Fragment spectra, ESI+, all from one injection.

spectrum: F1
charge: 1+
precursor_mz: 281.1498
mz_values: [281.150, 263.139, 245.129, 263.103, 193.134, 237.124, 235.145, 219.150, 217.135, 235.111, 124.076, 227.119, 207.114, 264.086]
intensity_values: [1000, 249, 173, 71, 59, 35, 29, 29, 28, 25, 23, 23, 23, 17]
ann: ["C14H21N2O4+ (precursor)", "C14H19N2O3+", "C14H17N2O2+", null, "C11H17N2O+", "C12H17N2O3+", "C13H19N2O2+", "C13H19N2O+", null, null, "C7H10NO+", "C14H15N2O+", "C11H15N2O2+", null]
Ion formula C14H21N2O4+; adduct and structure open. Retention 2.4 min.

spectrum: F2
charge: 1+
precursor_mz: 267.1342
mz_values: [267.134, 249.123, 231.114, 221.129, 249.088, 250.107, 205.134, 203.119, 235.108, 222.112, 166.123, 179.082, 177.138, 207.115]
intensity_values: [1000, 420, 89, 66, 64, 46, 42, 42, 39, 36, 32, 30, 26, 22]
ann: ["C13H19N2O4+ (precursor)", "C13H17N2O3+", "C13H15N2O2+", "C12H17N2O2+", null, "C13H16NO4+", "C12H17N2O+", null, "C12H15N2O3+", "C12H16NO3+", "C10H16NO+", "C9H11N2O2+", "C11H17N2+", null]
Ion formula C13H19N2O4+; adduct and structure open. Retention 2.4 min.

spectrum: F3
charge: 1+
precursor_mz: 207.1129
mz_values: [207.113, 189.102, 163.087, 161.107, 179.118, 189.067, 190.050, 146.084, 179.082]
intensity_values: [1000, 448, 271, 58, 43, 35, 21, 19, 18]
ann: ["C11H15N2O2+ (precursor)", "C11H13N2O+", "C9H11N2O+", "C10H13N2+", "C10H15N2O+", null, null, null, "C9H11N2O2+"]
Ion formula C11H15N2O2+; adduct and structure open. Retention 2.4 min.

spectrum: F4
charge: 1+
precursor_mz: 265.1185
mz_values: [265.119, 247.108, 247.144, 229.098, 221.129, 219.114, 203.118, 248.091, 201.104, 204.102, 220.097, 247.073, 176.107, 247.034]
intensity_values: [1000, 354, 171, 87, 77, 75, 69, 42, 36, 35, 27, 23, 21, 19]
ann: ["C13H17N2O4+ (precursor)", "C13H15N2O3+", null, "C13H13N2O2+", "C12H17N2O2+", null, "C12H15N2O+", "C13H14NO4+", null, "C12H14NO2+", "C12H14NO3+", null, "C11H14NO+", null]
Ion formula C13H17N2O4+; adduct and structure open. Retention 2.5 min.

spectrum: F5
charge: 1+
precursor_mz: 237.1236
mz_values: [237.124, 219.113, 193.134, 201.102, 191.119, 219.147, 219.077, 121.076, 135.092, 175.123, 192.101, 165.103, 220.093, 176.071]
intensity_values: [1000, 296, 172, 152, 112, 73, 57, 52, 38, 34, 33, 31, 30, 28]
ann: ["C12H17N2O3+ (precursor)", "C12H15N2O2+", "C11H17N2O+", "C12H13N2O+", "C11H15N2O+", null, null, "C7H9N2+", "C8H11N2+", "C11H15N2+", "C11H14NO2+", "C9H13N2O+", null, "C10H10NO2+"]
C12H17N2O3+; most likely C12H16N2O3 as [M+H]+. No structure assigned. Retention 2.5 min.

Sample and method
Source given for the study: environmental samples
Mass spectrometer: Q Exactive
Preparation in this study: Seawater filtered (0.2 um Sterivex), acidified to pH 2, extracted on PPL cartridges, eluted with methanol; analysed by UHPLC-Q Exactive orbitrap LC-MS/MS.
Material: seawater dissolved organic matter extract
Setting: dark incubation experiment
Extract: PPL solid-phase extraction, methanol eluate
Time: initial
Dataset: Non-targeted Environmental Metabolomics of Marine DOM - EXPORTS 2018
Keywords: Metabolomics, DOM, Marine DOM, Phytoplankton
